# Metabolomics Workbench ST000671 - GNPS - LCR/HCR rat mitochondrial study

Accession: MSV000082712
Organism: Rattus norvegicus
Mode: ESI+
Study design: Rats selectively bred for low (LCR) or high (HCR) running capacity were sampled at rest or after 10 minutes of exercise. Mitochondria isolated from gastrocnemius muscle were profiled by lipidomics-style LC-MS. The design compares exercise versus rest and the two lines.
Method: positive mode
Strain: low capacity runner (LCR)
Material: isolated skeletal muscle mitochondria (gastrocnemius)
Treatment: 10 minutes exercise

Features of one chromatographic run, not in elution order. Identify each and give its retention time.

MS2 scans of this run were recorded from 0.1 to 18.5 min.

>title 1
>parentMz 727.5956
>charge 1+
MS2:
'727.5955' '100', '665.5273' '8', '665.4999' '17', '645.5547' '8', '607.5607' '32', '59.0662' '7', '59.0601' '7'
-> The ion is C45H79N2O5+. Another ion of the same compound would help confirm this. Confidence 0.92. RT 8.0 min.
Peak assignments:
59.0601: C2H7N2+
607.5607: C41H71N2O+
645.5547: C40H73N2O4+
665.5273: C42H69N2O4+
727.5955: precursor

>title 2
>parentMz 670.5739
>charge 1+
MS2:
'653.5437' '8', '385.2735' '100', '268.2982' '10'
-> Likely formula C43H72O4 ([M+NH4]+, ion C43H76NO4+). Likely class: Glycerolipids. Confidence 0.92. RT 8.4 min.
Peak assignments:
268.2982: C18H38N+
385.2735: C25H37O3+

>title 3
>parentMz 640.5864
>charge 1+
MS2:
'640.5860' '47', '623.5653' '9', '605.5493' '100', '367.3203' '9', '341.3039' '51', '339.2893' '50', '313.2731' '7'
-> [M+NH4]+ of DG 18:0_18:1, C39H74O5 (rule-based lipid annotation). RT 8.4 min.
Peak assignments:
313.2731: C19H37O3+
339.2893: C21H39O3+
341.3039: C21H41O3+
367.3203: C23H43O3+
605.5493: C39H73O4+
623.5653: C39H75O5+
640.5860: precursor

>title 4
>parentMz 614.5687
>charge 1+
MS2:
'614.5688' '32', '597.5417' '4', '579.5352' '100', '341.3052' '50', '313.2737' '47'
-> [M+NH4]+ of DG 16:0_18:0, C37H72O5 (rule-based lipid annotation). The spectrum gives chain length, not branching or attachment site. RT 8.4 min.
Peak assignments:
313.2737: C19H37O3+
341.3052: C21H41O3+
579.5352: C37H71O4+
597.5417: C37H73O5+
614.5688: precursor

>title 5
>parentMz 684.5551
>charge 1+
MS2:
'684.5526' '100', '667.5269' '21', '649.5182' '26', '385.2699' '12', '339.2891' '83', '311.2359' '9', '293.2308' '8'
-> Likely formula C43H70O5 ([M+NH4]+, ion C43H74NO5+). Likely class: Glycerolipids. Confidence 0.99. RT 7.5 min.
Peak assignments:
293.2308: C15H33O5+
311.2359: C22H31O+
339.2891: C21H39O3+
649.5182: C43H69O4+
667.5269: C43H71O5+
684.5526: precursor

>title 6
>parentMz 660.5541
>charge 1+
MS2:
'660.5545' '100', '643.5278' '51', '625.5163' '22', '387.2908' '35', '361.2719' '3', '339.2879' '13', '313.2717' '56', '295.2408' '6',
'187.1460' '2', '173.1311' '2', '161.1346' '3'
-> [M+NH4]+ of DG 16:0_22:5, C41H70O5 (rule-based lipid annotation). RT 7.6 min.
Peak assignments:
295.2408: C22H31+
313.2717: C19H37O3+
339.2879: C21H39O3+
361.2719: C23H37O3+
387.2908: C25H39O3+
625.5163: C41H69O4+
643.5278: C41H71O5+
660.5545: precursor

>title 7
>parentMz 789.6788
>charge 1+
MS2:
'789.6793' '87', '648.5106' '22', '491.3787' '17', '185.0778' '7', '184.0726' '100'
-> Fragments are those of a sphingomyelin. Mass fits SM 40:0;O2, C45H93N2O6P, as [M+H]+. Only the total of carbons and double bonds is known. RT 8.0 min.
Peak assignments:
184.0726: C5H15NO4P+
789.6793: precursor

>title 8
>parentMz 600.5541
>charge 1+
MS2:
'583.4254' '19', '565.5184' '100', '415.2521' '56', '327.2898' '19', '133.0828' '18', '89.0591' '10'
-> Tentative composition C36H74NO5+. RT 8.1 min.
Peak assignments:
327.2898: C20H39O3+
565.5184: C36H69O4+

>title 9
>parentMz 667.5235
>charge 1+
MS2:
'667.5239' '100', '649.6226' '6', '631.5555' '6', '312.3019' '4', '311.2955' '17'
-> Tentative composition C41H72NaO5+. RT 8.1 min.
Peak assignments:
311.2955: C20H39O2+
667.5239: precursor

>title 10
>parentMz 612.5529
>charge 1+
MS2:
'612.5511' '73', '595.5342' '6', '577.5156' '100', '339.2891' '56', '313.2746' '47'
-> Lipid: DG 16:0_18:1 (C37H70O5, [M+NH4]+). RT 7.9 min.
Peak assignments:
313.2746: C19H37O3+
339.2891: C21H39O3+
577.5156: C37H69O4+
595.5342: C37H71O5+
612.5511: precursor

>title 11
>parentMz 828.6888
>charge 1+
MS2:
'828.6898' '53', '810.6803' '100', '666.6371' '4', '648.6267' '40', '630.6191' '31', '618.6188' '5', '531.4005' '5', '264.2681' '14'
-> Likely formula C48H93NO9 ([M+H]+, ion C48H94NO9+). Likely class: Sphingolipids. Confidence 1.00. RT 8.2 min.
Peak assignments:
264.2681: C18H34N+
618.6188: C41H80NO2+
630.6191: C42H80NO2+
648.6267: C42H82NO3+
666.6371: C42H84NO4+
810.6803: C48H92NO8+
828.6898: precursor

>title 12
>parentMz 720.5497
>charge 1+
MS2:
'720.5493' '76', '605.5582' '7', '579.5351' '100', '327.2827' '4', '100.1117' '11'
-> phosphatidylethanolamine; PE 34:0; C39H78NO8P; [M+H]+. RT 7.7 min.
Peak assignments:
100.1117: C6H14N+
579.5351: C37H71O4+
720.5493: precursor

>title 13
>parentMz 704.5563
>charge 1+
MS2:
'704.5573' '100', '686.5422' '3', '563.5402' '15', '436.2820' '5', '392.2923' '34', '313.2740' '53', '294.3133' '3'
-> Likely formula C39H78NO7P ([M+H]+, ion C39H79NO7P+). Likely class: Glycerophospholipids. Confidence 1.00. RT 7.6 min.
Peak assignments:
313.2740: C19H37O3+
392.2923: C20H43NO4P+
436.2820: C21H43NO6P+
563.5402: C37H71O3+
704.5573: precursor

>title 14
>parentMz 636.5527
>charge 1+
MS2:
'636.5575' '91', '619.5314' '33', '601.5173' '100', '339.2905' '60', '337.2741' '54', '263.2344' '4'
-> Fragments are those of a diacylglycerol. Mass fits DG 18:1_18:2, C39H70O5, as [M+NH4]+. RT 7.6 min.
Peak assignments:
337.2741: C21H37O3+
339.2905: C21H39O3+
601.5173: C39H69O4+
619.5314: C39H71O5+
636.5575: precursor

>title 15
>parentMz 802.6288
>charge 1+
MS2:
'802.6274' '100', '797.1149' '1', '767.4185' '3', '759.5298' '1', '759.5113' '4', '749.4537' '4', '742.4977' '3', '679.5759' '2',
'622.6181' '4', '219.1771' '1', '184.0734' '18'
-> Lipid: PC 37:1 (C45H88NO8P, [M+H]+). RT 7.7 min.
Peak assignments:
184.0734: C5H15NO4P+
802.6274: precursor

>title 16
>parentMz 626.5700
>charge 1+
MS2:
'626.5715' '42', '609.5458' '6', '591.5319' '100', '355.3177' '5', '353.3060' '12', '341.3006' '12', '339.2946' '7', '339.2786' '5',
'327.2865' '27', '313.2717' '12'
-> Likely formula C38H72O5 ([M+NH4]+, ion C38H76NO5+). Likely class: Glycerolipids. Confidence 0.99. RT 8.2 min.
Peak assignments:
313.2717: C19H37O3+
353.3060: C22H41O3+
591.5319: C38H71O4+
609.5458: C38H73O5+
626.5715: precursor

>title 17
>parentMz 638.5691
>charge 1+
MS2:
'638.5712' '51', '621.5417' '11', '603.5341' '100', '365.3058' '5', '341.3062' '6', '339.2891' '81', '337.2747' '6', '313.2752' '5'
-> Lipid: DG 18:1_18:1 (C39H72O5, [M+NH4]+). RT 8.0 min.
Peak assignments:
313.2752: C19H37O3+
337.2747: C21H37O3+
339.2891: C21H39O3+
341.3062: C21H41O3+
365.3058: C23H41O3+
603.5341: C39H71O4+
621.5417: C39H73O5+
638.5712: precursor

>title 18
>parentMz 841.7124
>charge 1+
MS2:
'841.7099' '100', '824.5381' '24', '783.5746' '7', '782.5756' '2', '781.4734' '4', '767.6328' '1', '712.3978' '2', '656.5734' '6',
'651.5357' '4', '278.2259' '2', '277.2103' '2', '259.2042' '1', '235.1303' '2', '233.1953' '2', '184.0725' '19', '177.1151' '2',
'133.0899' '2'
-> SM 44:2;O2, C49H97N2O6P, [M+H]+; sphingomyelin by its class-specific fragments. RT 8.4 min.
Peak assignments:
184.0725: C5H15NO4P+
259.2042: C18H27O+
656.5734: C39H79NO4P+
767.6328: C46H88O6P+
841.7099: precursor

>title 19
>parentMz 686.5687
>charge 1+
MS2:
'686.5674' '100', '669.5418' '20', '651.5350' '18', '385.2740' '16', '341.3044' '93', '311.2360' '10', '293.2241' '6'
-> [M+NH4]+ of DG 18:0_22:6, C43H72O5 (rule-based lipid annotation). Chain lengths come from the fragments; sn-positions and double-bond positions are open. RT 8.0 min.
Peak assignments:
311.2360: C22H31O+
341.3044: C21H41O3+
385.2740: C25H37O3+
651.5350: C43H71O4+
669.5418: C43H73O5+
686.5674: precursor

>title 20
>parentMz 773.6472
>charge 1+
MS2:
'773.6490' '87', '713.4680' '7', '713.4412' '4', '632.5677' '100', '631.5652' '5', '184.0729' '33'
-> Lipid SM 39:1;O2 (C44H89N2O6P, [M+H]+); chains and positions are not fixed. Confidence 0.95. RT 7.5 min.
Peak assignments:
184.0729: C5H15NO4P+
773.6490: precursor

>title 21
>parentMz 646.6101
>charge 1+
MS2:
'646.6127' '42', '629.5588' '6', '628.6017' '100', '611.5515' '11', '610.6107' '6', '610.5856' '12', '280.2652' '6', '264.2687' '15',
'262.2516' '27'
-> Likely formula C42H79NO3 ([M+H]+, ion C42H80NO3+). Likely class: Sphingolipids. Confidence 0.98. RT 8.1 min.
Peak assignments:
262.2516: C18H32N+
264.2687: C18H34N+
280.2652: C18H34NO+
628.6017: C42H78NO2+
646.6127: precursor

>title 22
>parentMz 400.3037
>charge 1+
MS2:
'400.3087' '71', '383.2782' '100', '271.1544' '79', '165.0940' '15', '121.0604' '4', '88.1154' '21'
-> The ion is C22H42NO5+. Confidence 0.96. RT 7.6 min.
Chance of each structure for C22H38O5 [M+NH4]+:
Triton X-45(n=4), CC(C)(C)CC(C)(C)c1ccc(OCCOCCOCCOCCO)cc1 0.38
other 0.62
Peak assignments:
271.1544: C14H23O5+
383.2782: C22H39O5+
400.3087: precursor

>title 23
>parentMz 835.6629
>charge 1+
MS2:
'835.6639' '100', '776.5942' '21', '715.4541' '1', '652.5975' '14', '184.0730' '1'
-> Lipid SM 42:2;O2 (C47H93N2O6P, [M+Na]+); chains and positions are not fixed. Confidence 0.95. RT 7.8 min.
Peak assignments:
776.5942: C44H84NNaO6P+
835.6639: precursor

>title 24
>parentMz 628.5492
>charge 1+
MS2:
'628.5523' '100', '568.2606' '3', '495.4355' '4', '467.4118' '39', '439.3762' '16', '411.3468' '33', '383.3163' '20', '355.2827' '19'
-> [M+NH4]+ of TG 34:0, C37H70O6 (rule-based lipid annotation). Sum composition; the individual chains are not resolved. RT 8.3 min.
Peak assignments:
355.2827: C21H39O4+
383.3163: C23H43O4+
411.3468: C25H47O4+
439.3762: C27H51O4+
467.4118: C29H55O4+
628.5523: precursor

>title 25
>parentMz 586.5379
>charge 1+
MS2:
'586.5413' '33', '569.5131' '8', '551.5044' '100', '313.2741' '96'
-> Level 3: DG 16:0_16:0 | C35H68O5 | [M+NH4]+. RT 7.8 min.
Peak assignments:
313.2741: C19H37O3+
551.5044: C35H67O4+
569.5131: C35H69O5+
586.5413: precursor

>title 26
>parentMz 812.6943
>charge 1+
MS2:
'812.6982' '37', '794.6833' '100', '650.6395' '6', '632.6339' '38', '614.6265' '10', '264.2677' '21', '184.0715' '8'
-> Likely formula C48H93NO8 ([M+H]+, ion C48H94NO8+). Likely class: Sphingolipids. Confidence 1.00. RT 8.3 min.
Peak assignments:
264.2677: C18H34N+
614.6265: C42H80NO+
632.6339: C42H82NO2+
794.6833: C48H92NO7+
812.6982: precursor
